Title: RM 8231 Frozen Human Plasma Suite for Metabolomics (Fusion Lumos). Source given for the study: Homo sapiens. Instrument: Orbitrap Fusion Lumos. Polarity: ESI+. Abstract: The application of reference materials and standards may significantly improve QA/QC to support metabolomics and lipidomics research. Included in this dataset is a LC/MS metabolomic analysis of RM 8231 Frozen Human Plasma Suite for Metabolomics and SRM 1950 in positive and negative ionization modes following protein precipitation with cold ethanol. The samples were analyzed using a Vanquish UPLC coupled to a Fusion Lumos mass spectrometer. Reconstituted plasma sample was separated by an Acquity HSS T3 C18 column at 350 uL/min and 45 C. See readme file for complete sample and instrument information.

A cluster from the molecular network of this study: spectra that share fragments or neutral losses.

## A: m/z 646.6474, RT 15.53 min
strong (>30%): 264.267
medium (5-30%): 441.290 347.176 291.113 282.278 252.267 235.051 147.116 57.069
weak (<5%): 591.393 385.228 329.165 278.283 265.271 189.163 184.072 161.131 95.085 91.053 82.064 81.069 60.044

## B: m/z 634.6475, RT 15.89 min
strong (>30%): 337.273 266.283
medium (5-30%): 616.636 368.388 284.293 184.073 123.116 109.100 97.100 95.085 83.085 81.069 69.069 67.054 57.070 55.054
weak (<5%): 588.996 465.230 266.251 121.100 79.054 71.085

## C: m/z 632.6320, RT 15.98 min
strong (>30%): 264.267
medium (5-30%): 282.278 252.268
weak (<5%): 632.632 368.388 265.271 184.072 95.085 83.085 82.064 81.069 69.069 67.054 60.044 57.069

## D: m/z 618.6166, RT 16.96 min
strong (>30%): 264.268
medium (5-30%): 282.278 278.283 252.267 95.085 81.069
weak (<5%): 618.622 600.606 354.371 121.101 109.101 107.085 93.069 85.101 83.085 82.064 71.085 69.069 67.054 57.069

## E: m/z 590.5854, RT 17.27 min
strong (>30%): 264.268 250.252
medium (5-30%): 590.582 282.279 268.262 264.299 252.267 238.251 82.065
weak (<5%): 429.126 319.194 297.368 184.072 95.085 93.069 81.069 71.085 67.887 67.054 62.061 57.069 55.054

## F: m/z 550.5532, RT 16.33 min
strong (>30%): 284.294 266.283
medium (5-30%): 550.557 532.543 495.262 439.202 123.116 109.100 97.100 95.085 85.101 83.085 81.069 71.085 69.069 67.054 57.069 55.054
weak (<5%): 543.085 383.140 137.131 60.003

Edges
C vs D: delta m/z 14.015, +CH2
D vs E: delta m/z 28.031, +C2H4
A vs D: delta m/z 28.031, +C2H4
B vs C: delta m/z 2.015, +H2
B vs F: delta m/z 84.094, +C6H12

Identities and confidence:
D: ceramide; Cer 18:1;O2/23:0; C41H81NO3; [M+H-H2O]+.
C: ceramide; Cer 18:1;O2/24:0; C42H83NO3; [M+H-H2O]+.
E: ceramide; Cer 39:1;O2; C39H77NO3; [M+H-H2O]+. Only the total of carbons and double bonds is known.
A: [M+H-H2O]+ of Cer 18:1;O2/25:0, C43H85NO3 (rule-based lipid annotation).
B: Ion formula C42H84NO2+; adduct and structure open.
F: Ion formula C36H72NO2+; adduct and structure open.
